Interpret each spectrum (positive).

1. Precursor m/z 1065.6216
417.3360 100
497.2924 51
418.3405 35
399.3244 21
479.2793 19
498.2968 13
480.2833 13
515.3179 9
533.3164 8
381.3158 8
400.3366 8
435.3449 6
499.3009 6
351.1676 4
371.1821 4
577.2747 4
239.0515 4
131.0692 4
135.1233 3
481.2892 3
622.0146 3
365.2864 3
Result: Ion formula C54H97O16S2+; adduct and structure open. Likely class: Steroids and steroid derivatives. (p = 1.00). Elutes at 4.7 min.
Peaks:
  371.1821 C26H27S+
  381.3158 C27H41O+
  399.3244 C27H43O2+
  417.3360 C27H45O3+
  435.3449 C27H47O4+
  480.2833 C34H40S+•
  497.2924 C27H45O6S+
  515.3179 C31H47O4S+
Chance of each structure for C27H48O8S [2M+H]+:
  5b-Cyprinol sulfate, CC(CCCC(CO)COS(=O)(=O)O)C1CCC2C3C(O)CC4CC(O)CCC4(C)C3CC(O)C12C: 24%
  CC(CCCC(CO)COS(=O)(=O)O)C1CCC2C3C(O)CC4CC(O)CCC4(C)C3C(O)CC12C: 7%
  CC(CCCC(C)(O)COS(=O)(=O)O)C1CCC2C3C(O)CC4CC(O)CCC4(C)C3CC(O)C12C: 3%
  not listed: 66%

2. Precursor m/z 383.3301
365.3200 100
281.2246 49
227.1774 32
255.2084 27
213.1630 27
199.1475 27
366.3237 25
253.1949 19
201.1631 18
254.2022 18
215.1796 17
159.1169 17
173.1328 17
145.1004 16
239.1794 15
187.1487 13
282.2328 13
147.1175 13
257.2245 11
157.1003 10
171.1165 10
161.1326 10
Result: Ion formula C27H43O+; adduct and structure open. Likely class: Steroids and steroid derivatives. (p = 1.00). Elutes at 5.2 min.
Peaks:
  145.1004 C11H13+
  157.1003 C12H13+
  159.1169 C12H15+
  161.1326 C12H17+
  171.1165 C13H15+
  173.1328 C13H17+
  199.1475 C15H19+ (loss of C12H24O)
  201.1631 C15H21+ (loss of C12H22O)
  213.1630 C16H21+ (loss of C11H22O)
  215.1796 C16H23+ (loss of C11H20O)
  239.1794 C18H23+ (loss of C9H20O)
  253.1949 C19H25+ (loss of C8H18O)
  254.2022 C19H26+•
  282.2328 C21H30+•
  365.3200 C27H41+ (loss of H2O)

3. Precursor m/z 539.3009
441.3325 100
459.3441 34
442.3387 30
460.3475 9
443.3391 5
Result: C27H48NaO7S+; most likely C27H48O7S as [M+Na]+. No structure assigned. Likely class: Steroids and steroid derivatives. (p = 0.99). Elutes at 5.2 min.
Peaks:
  441.3325 C27H46NaO3+ (loss of H2O4S)
  459.3441 C27H48NaO4+ (loss of SO3)

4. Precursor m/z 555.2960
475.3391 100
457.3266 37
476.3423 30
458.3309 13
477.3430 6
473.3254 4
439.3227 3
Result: C27H48NaO8S+; most likely C27H48O8S as [M+Na]+. No structure assigned. Likely class: Steroids and steroid derivatives. (p = 0.98). Elutes at 4.6 min.
Peaks:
  457.3266 C27H46NaO4+ (loss of H2O4S)
  475.3391 C27H48NaO5+ (loss of SO3)

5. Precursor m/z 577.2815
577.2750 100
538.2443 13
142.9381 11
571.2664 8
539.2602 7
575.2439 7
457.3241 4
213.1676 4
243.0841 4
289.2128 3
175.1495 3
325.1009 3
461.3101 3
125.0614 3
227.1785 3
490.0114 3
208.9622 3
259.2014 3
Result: Unassigned. Elutes at 4.7 min.

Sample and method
Listed for the study as a whole: Alouatta sara, Amazona leucocephala, apteryx mantelli, Arapaima gigas
Acquired on: maXis
Extract: methanol, 6x diluted
Method: Kinetex Polar C18, qTOF maXis, positive mode
Study: FB-IIN-GNPS Bile acids animal extracts 88 pos
Tags: bile acids, animal extract
Repository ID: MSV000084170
